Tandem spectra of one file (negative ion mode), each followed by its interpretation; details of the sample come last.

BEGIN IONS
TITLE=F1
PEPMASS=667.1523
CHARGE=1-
199.0401 4
243.0299 4
271.0250 58
299.0198 100
300.0262 7
301.0356 6 C15H9O7-
462.0807 43 C21H18O12-•
463.0861 5
505.1002 9 C23H21O13-
667.1522 40 C29H31O18- (precursor)
END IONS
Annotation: Ion C29H31O18-, likely [M-H]- of C29H32O18; structure open. Class: Flavonoids. (p = 0.99). Energy setting: 27.5.
Chance of each structure for C29H32O18 [M-H]-: CC(=O)OCC1OC(Oc2c(-c3ccc(O)c(O)c3)oc3cc(OC4OC(CO)C(O)C(O)C4O)cc(O)c3c2=O)C(O)C(O)C1O (in silico) (0.12); CC(=O)OC1C(Oc2c(-c3ccc(O)c(O)c3)oc3cc(OC4OC(CO)C(O)C(O)C4O)cc(O)c3c2=O)OC(CO)C(O)C1O (in silico) (0.06); other (0.82)

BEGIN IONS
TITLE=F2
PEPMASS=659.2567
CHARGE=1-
59.0138 100 C2H3O2-
165.0195 13 C8H5O4-
179.0349 9 C9H7O4-
180.0430 12 C9H8O4-•
195.0664 18 C10H11O4-
211.0979 4
225.0770 24 C11H13O5-
374.1372 6
389.1608 33 C21H25O7-
437.1820 26 C22H29O9-
END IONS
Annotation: Ion C30H43O16-, likely [M+CH3COO]- of C28H40O14; structure open. (p = 0.93). Energy setting: 27.5.
Chance of each structure for C28H40O14 [M+CH3COO]-: COc1cc(CCCO)cc(OC)c1OC(CO)C(O)c1cc(OC)c(OC2OC(CO)C(O)C(O)C2O)c(OC)c1 (in silico) (0.19); other (0.81)

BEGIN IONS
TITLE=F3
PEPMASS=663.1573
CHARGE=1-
183.0451 5 C12H7O2-
227.0363 4
255.0302 50
283.0251 100
284.0306 7
285.0407 31 C15H9O6-
416.0752 45 C20H16O10-•
417.0821 8 C20H17O10-
531.1131 15 C25H23O13-
663.1574 32 C30H31O17- (precursor)
END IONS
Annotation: Ion C30H31O17-, likely [M-H]- of C30H32O17; structure open. Class: Flavonoids. (p = 0.95). Energy setting: 27.5.

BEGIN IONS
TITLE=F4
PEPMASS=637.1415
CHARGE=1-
59.0138 4
243.0307 3 C13H7O5-
271.0251 51
299.0199 100
300.0258 8
301.0356 4 C15H9O7-
462.0807 44 C21H18O12-•
463.0865 3
475.0876 8 C22H19O12-
637.1411 48 C28H29O17- (precursor)
END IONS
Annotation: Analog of Linocinamarin (O=c1c(OC2OC(CO)C(O)C(O)C2O)c(-c2ccc(O)cc2)oc2c(OC3OC(CO)C(O)C(O)C3O)c(O)cc(O)c12); mass difference +12.0000, +C. Ion C28H29O17-, neutral C28H30O17. The formula is firmer than the structure. Energy setting: 27.5.

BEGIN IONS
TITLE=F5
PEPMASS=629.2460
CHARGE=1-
59.0138 72 C2H3O2-
71.0140 6 C3H3O2-
122.0378 5
149.0245 10 C8H5O3-
150.0324 52 C8H6O3-•
165.0558 67 C9H9O3-
195.0664 100 C10H11O4-
359.1501 5 C20H23O6-
407.1717 26 C21H27O8-
497.2602 5
END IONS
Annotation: Ion C29H41O15-, likely [M+CH3COO]- of C27H38O13; structure open. Class: Lignan glycosides. (p = 0.94). Energy setting: 27.5.
Chance of each structure for C27H38O13 [M+CH3COO]-: COc1cc(C(O)C(CO)Oc2c(OC)cc(CCCO)cc2OC)ccc1OC1OC(CO)C(O)C(O)C1O (0.49); other (0.51)

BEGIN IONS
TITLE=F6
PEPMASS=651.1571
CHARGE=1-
183.0452 5 C12H7O2-
211.0403 3
227.0350 6 C13H7O4-
255.0300 54
283.0250 100
284.0317 10
285.0405 22 C15H9O6-
446.0855 20 C21H18O11-•
489.1042 26 C23H21O12-
651.1568 10 C29H31O17- (precursor)
END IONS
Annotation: Ion C29H31O17-, likely [M-H]- of C29H32O17; structure open. Class: Flavonoids. (p = 1.00). Energy setting: 27.5.
Chance of each structure for C29H32O17 [M-H]-: CC(=O)OCC1OC(Oc2c(-c3ccc(O)cc3)oc3cc(OC4OC(CO)C(O)C(O)C4O)cc(O)c3c2=O)C(O)C(O)C1O (0.24); 2''-Acetylpaeonoside, CC(=O)OC1C(Oc2c(-c3ccc(O)cc3)oc3cc(OC4OC(CO)C(O)C(O)C4O)cc(O)c3c2=O)OC(CO)C(O)C1O (0.10); other (0.66)

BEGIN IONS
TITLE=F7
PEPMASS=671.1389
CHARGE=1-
59.0138 4
255.0301 41
283.0250 100
284.0304 8
285.0405 20 C15H9O6-
430.0905 27
431.0976 8
489.1041 25
635.1622 61 C29H31O16-
636.1660 7
END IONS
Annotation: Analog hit: Kaempferitrin | CC1OC(Oc2cc(O)c3c(=O)c(OC4OC(C)C(O)C(O)C4O)c(-c4ccc(O)cc4)oc3c2)C(O)C(O)C1O | [M+Cl]- | delta +58.0055 | +C2H2O2. Formula C29H32O16, [M+Cl]-. The formula is firmer than the structure. Energy setting: 27.5.

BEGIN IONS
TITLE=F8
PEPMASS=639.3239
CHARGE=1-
59.0138 100 C2H3O2-
61.9884 76
71.0138 36 C3H3O2-
85.0295 23 C4H5O2-
89.0243 18 C3H5O3-
101.0246 26 C4H5O3-
113.0246 15 C5H5O3-
300.0272 13 C15H8O7-•
477.0978 11
579.3044 49 C27H47O13-
END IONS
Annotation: The ion is C29H51O15-. (p = 0.93). Energy setting: 27.5.

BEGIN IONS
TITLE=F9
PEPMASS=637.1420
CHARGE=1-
59.0139 8 C2H3O2-
61.9884 30
151.0042 5
243.0297 9 C13H7O5-
255.0303 22
271.0251 56
299.0200 10
300.0277 100 C15H8O7-•
301.0343 12
637.1418 59 C28H29O17- (precursor)
END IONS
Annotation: The ion is C28H29O17-. Class: Flavonoids. (p = 0.99). Energy setting: 27.5.

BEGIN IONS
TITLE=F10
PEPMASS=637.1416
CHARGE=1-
59.0139 10
175.0402 9
271.0249 54
299.0198 100
300.0266 11 C15H8O7-•
301.0354 28 C15H9O7-
474.0808 25 C22H18O12-•
475.0880 29 C22H19O12-
475.1605 16
637.1413 68 C28H29O17- (precursor)
END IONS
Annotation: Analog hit: 3-Glu-7-Rha Quercetin (NMR) | CC1OC(Oc2cc(O)c3c(=O)c(OC4OC(CO)C(O)C(O)C4O)c(-c4ccc(O)c(O)c4)oc3c2)C(O)C(O)C1O | [M-H]- | delta +27.9949 | +CO. That gives C28H30O17 ([M-H]-). Treat the relationship as a lead only. Energy setting: 27.5.

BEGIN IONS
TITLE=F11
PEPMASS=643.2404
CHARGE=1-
137.0245 27 C7H5O3-
165.0195 100 C8H5O4-
166.0273 17 C8H6O4-•
179.0352 22 C9H7O4-
180.0430 55 C9H8O4-•
181.0509 18 C9H9O4-
195.0664 72 C10H11O4-
225.0770 49 C11H13O5-
417.1556 27 C22H25O8-
595.2190 40 C32H35O11-
END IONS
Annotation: The ion is C33H39O13-. Class: Furanoid lignans. (p = 0.99). Energy setting: 27.5.

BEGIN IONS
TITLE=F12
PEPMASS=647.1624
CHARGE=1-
59.0138 11 C2H3O2-
183.0452 5 C12H7O2-
227.0352 4
255.0299 52
283.0250 100
284.0301 4
285.0404 9 C15H9O6-
472.1014 49 C23H20O11-•
473.1082 11 C23H21O11-
647.1619 32 C30H31O16- (precursor)
END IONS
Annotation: Ion C30H31O16-, likely [M-H]- of C30H32O16; structure open. Class: Flavonoids. (p = 0.95). Energy setting: 27.5.

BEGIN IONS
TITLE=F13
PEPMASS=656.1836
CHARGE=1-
134.0249 50 C7H4NO2-
180.0303 100 C8H6NO4-
195.0536 27 C9H9NO4-•
300.0513 56 C15H10NO6-
316.0459 28 C15H10NO7-
331.0698 32 C16H13NO7-•
332.0777 34 C16H14NO7-
494.1248 24
624.1569 43 C27H30NO16-
656.1833 82 C28H34NO17- (precursor)
END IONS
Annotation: Ion C28H34NO17-, likely [M-H]- of C28H35NO17; structure open. (p = 0.99). Energy setting: 27.5.

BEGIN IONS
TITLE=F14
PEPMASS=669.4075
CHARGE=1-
59.0138 26 C2H3O2-
71.0139 22 C3H3O2-
73.0295 8 C3H5O2-
83.0139 4 C4H3O2-
85.0296 11 C4H5O2-
89.0245 7 C3H5O3-
101.0245 15 C4H5O3-
113.0246 7 C5H5O3-
507.3535 9 C26H51O9-
669.4070 100 C32H61O14- (precursor)
END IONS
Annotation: Ion C32H61O14-, likely [M-H]- of C32H62O14; structure open. (p = 0.94). Energy setting: 27.5.

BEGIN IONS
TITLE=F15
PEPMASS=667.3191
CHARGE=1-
59.0138 90 C2H3O2-
61.9883 19
71.0139 47 C3H3O2-
89.0245 46 C3H5O3-
101.0246 35 C4H5O3-
119.0352 22 C4H7O4-
300.0279 31 C15H8O7-•
301.0355 31 C15H9O7-
505.0999 39
667.3189 100 C30H51O16- (precursor)
END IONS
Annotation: The ion is C30H51O16-. (p = 0.99). Energy setting: 27.5.

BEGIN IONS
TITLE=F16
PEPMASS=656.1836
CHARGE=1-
134.0249 50 C7H4NO2-
180.0303 100 C8H6NO4-
195.0536 27 C9H9NO4-•
300.0513 56 C15H10NO6-
316.0459 28 C15H10NO7-
331.0698 32 C16H13NO7-•
332.0777 34 C16H14NO7-
494.1248 24
624.1569 43 C27H30NO16-
656.1833 82 C28H34NO17- (precursor)
END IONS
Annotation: Ion C28H34NO17-, likely [M-H]- of C28H35NO17; structure open. (p = 0.99). Energy setting: 27.5.

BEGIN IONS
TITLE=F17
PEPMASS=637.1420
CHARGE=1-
59.0139 8 C2H3O2-
61.9884 30
151.0042 5
243.0297 9 C13H7O5-
255.0303 22
271.0251 56
299.0200 10
300.0277 100 C15H8O7-•
301.0343 12
637.1418 59 C28H29O17- (precursor)
END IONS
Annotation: The ion is C28H29O17-. Class: Flavonoids. (p = 0.99). Energy setting: 27.5.

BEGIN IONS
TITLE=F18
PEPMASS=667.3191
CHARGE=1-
59.0139 100 C2H3O2-
71.0139 48 C3H3O2-
89.0246 57 C3H5O3-
101.0245 32 C4H5O3-
113.0246 21 C5H5O3-
119.0352 24 C4H7O4-
179.0563 12 C6H11O6-
299.0198 12
535.2764 19 C25H43O12-
667.3188 70 C30H51O16- (precursor)
END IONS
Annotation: Ion C30H51O16-, likely [M-H]- of C30H52O16; structure open. (p = 0.96). Energy setting: 27.5.

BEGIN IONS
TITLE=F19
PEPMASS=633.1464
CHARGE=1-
59.0138 5 C2H3O2-
183.0451 4
255.0301 44
283.0250 100
284.0294 5
285.0408 11 C15H9O6-
458.0857 45 C22H18O11-•
459.0927 10 C22H19O11-
633.1465 32 C29H29O16- (precursor)
END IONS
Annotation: Ion C29H29O16-, likely [M-H]- of C29H30O16; structure open. Class: Flavonoids. (p = 0.98). Energy setting: 27.5.

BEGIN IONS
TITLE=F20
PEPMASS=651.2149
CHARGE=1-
59.0139 12 C2H3O2-
134.0376 27 C8H6O2-•
160.0167 46
175.0402 56 C10H7O3-
191.0716 8 C11H11O3-
193.0508 38 C10H9O4-
205.0511 8 C11H9O4-
235.0614 23 C12H11O5-
429.1404 11 C19H25O11-
489.1619 100 C21H29O13-
END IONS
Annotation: Ion C27H39O18-, likely [M-H]- of C27H40O18; structure open. (p = 0.99). Energy setting: 27.5.

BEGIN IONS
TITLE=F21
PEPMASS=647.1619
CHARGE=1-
59.0139 10 C2H3O2-
209.1185 6 C12H17O3-
227.0348 7 C13H7O4-
255.0300 51
283.0249 100
284.0315 8
285.0406 23 C15H9O6-
514.1117 30 C25H22O12-•
515.1197 33 C25H23O12-
647.1636 40 C30H31O16- (precursor)
END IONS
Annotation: Ion C30H31O16-, likely [M-H]- of C30H32O16; structure open. Class: Flavonoids. (p = 0.94). Energy setting: 27.5.

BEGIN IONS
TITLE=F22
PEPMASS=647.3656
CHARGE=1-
59.0139 100 C2H3O2-
61.9883 23
71.0139 54 C3H3O2-
85.0296 14 C4H5O2-
89.0246 42 C3H5O3-
101.0245 26 C4H5O3-
113.0246 19 C5H5O3-
119.0352 17 C4H7O4-
485.3145 10 C26H45O8-
647.3673 100 C32H55O13- (precursor)
END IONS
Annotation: The ion is C32H55O13-. Class: Prenol lipids. (p = 0.99). Energy setting: 27.5.

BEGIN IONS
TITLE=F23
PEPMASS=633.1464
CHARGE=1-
59.0139 5 C2H3O2-
183.0451 4
255.0301 47
283.0249 100
284.0297 5
285.0410 10 C15H9O6-
458.0857 40 C22H18O11-•
459.0923 11 C22H19O11-
633.1463 29 C29H29O16- (precursor)
END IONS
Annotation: Ion C29H29O16-, likely [M-H]- of C29H30O16; structure open. (p = 0.98). Energy setting: 27.5.

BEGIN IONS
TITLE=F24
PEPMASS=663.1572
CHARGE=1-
183.0452 4 C12H7O2-
211.0403 4
227.0352 3
255.0301 56
283.0250 100
284.0302 5
285.0405 7 C15H9O6-
446.0856 57 C21H18O11-•
501.1044 12 C24H21O12-
663.1574 33 C30H31O17- (precursor)
END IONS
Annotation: Ion C30H31O17-, likely [M-H]- of C30H32O17; structure open. Class: Flavonoids. (p = 0.99). Energy setting: 27.5.

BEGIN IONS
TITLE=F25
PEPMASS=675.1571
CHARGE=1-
61.9884 8
183.0451 6 C12H7O2-
255.0301 49
283.0251 100
284.0302 5
285.0407 24 C15H9O6-
458.0859 30 C22H18O11-•
500.0967 18 C24H20O12-•
501.1039 14 C24H21O12-
675.1570 40 C31H31O17- (precursor)
END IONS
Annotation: Ion C31H31O17-, likely [M-H]- of C31H32O17; structure open. Class: Flavonoids. (p = 0.93). Energy setting: 27.5.

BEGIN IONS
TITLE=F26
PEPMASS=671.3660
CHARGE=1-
59.0138 13 C2H3O2-
61.9883 11
71.0139 5 C3H3O2-
150.0687 31 C9H10O2-•
163.0769 6 C10H11O2-
164.0847 5 C10H12O2-•
179.1079 19 C11H15O2-
463.3071 8 C27H43O6-
509.3123 24 C28H45O8-
671.3651 100 C34H55O13- (precursor)
END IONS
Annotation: The ion is C34H55O13-. (p = 0.95). Energy setting: 27.5.

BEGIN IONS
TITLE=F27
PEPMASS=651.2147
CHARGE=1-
59.0139 9 C2H3O2-
132.0219 7
134.0375 28 C8H6O2-•
160.0168 44
175.0402 52 C10H7O3-
176.0478 5
191.0717 6 C11H11O3-
193.0508 36 C10H9O4-
235.0614 21 C12H11O5-
489.1617 100 C21H29O13-
END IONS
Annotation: Ion C27H39O18-, likely [M-H]- of C27H40O18; structure open. (p = 0.99). Energy setting: 27.5.

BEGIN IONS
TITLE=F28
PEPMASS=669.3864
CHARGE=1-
59.0138 9 C2H3O2-
61.9884 7
150.0688 40 C9H10O2-•
163.0768 10 C10H11O2-
179.1078 15 C11H15O2-
327.2173 6 C18H31O5-
446.3039 10 C27H42O5-•
461.3285 11 C28H45O5-
507.3326 24 C29H47O7-
669.3870 100 C35H57O12- (precursor)
END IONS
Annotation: The ion is C35H57O12-. (p = 0.98). Energy setting: 27.5.

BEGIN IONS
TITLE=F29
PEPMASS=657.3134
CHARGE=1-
67.0189 7 C4H3O-
111.0089 100 C5H3O3-
169.1234 8 C10H17O2-
209.1183 6 C12H17O3-
253.0929 9 C9H17O8-
291.1970 8 C18H27O3-
309.2075 33 C18H29O4-
359.2226 6 C22H31O4-
545.2962 12 C27H45O11-
657.3138 14 C32H49O14- (precursor)
END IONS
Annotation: Ion C32H49O14-, likely [M-H]- of C32H50O14; structure open. (p = 0.84). Energy setting: 27.5.

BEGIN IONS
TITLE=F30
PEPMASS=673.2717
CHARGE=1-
59.0138 7 C2H3O2-
67.0189 7 C4H3O-
111.0089 100 C5H3O3-
154.9987 10
209.1185 39 C12H17O3-
227.1292 7 C12H19O4-
253.0930 12 C9H17O8-
263.1653 8 C16H23O3-
281.1760 24 C16H25O4-
517.2659 6 C25H41O11-
END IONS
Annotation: The ion is C31H45O16-. (p = 0.96). Energy setting: 27.5.

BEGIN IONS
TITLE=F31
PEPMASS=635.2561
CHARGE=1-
59.0138 81 C2H3O2-
71.0138 34 C3H3O2-
101.0245 26 C4H5O3-
187.1129 57 C13H15O-
205.1235 22 C13H17O2-
255.0301 35
283.0251 77
455.1927 100 C22H31O10-
489.1053 28
635.2570 31 C28H43O16- (precursor)
END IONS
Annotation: The ion is C28H43O16-. (p = 0.94). Energy setting: 27.5.

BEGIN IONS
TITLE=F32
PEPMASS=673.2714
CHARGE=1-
59.0138 13 C2H3O2-
85.0296 72 C4H5O2-
111.0089 100 C5H3O3-
129.0196 23 C5H5O4-
209.1185 8 C12H17O3-
253.0933 11 C9H17O8-
263.1653 14 C16H23O3-
281.1760 29 C16H25O4-
517.2657 13 C25H41O11-
629.2827 29 C30H45O14-
END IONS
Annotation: The ion is C31H45O16-. (p = 0.96). Energy setting: 27.5.

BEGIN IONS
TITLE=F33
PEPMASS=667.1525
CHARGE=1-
151.0038 8
243.0297 3
271.0251 60
299.0199 100
300.0267 12 C15H8O7-•
301.0356 38 C15H9O7-
462.0805 24 C21H18O12-•
463.0883 14 C21H19O12-
505.0989 12 C23H21O13-
667.1521 57 C29H31O18- (precursor)
END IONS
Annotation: Ion C29H31O18-, likely [M-H]- of C29H32O18; structure open. Class: Flavonoids. (p = 0.99). Energy setting: 27.5.
Chance of each structure for C29H32O18 [M-H]-: CC(=O)OCC1OC(Oc2c(-c3ccc(O)c(O)c3)oc3cc(OC4OC(CO)C(O)C(O)C4O)cc(O)c3c2=O)C(O)C(O)C1O (in silico) (0.12); CC(=O)OC1C(Oc2c(-c3ccc(O)c(O)c3)oc3cc(OC4OC(CO)C(O)C(O)C4O)cc(O)c3c2=O)OC(CO)C(O)C1O (in silico) (0.06); other (0.82)

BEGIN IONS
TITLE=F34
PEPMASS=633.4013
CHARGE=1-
127.0769 6 C7H11O2-
153.0923 9 C9H13O2-
171.1030 10 C9H15O3-
185.1183 10 C10H17O3-
197.1185 10 C11H17O3-
209.1184 45 C12H17O3-
245.1916 10 C17H25O-
289.1810 37 C18H25O3-
307.1917 100 C18H27O4-
325.2022 73 C18H29O5-
END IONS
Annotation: Tentative composition C36H57O9-. (p = 0.59). Energy setting: 27.5.

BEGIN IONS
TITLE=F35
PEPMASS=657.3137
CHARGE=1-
59.0138 10 C2H3O2-
61.9883 9
85.0296 13 C4H5O2-
111.0089 100 C5H3O3-
129.0197 8 C5H5O4-
197.1186 68 C11H17O3-
253.0928 8 C9H17O8-
309.2076 23 C18H29O4-
545.2977 11 C27H45O11-
657.3139 71 C32H49O14- (precursor)
END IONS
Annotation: Ion C32H49O14-, likely [M-H]- of C32H50O14; structure open. (p = 0.84). Energy setting: 27.5.

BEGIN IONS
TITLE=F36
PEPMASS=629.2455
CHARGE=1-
59.0139 100 C2H3O2-
149.0246 30 C8H5O3-
150.0324 35 C8H6O3-•
164.0480 12 C9H8O3-•
165.0558 49 C9H9O3-
195.0664 46 C10H11O4-
211.0980 5 C11H15O4-
344.1267 11 C19H20O6-•
359.1503 77 C20H23O6-
407.1717 51 C21H27O8-
END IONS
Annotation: Ion C29H41O15-, likely [M+CH3COO]- of C27H38O13; structure open. Class: Lignan glycosides. (p = 0.96). Energy setting: 27.5.
Chance of each structure for C27H38O13 [M+CH3COO]-: COc1cc(C(O)C(CO)Oc2c(OC)cc(CCCO)cc2OC)ccc1OC1OC(CO)C(O)C(O)C1O (0.49); other (0.51)

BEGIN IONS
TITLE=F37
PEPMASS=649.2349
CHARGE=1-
59.0139 7 C2H3O2-
73.0295 6 C3H5O2-
75.0087 21 C2H3O3-
87.0088 7 C3H3O3-
117.0195 12 C4H5O4-
119.0504 43 C8H7O-
135.0301 80 C4H7O5-
163.0402 100 C9H7O3-
193.0508 7 C10H9O4-
281.0674 23 C13H13O7-
END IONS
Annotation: The ion is best explained as C28H41O17-. Energy setting: 27.5.

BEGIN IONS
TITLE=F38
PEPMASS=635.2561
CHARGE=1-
59.0138 53 C2H3O2-
71.0139 27 C3H3O2-
89.0245 17 C3H5O3-
101.0246 17 C4H5O3-
161.1338 14 C12H17-
187.1129 34 C13H15O-
205.1239 21 C13H17O2-
223.0826 18 C8H15O7-
455.1924 100 C22H31O10-
635.2561 32 C28H43O16- (precursor)
END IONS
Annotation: The ion is C28H43O16-. (p = 0.94). Energy setting: 27.5.

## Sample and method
Study organism: Aconitum carmichaelii
Acquired on: Q Exactive
Title: Reference metabolome of Aconitum carmichaelii, several tissues, redundant spectra removed
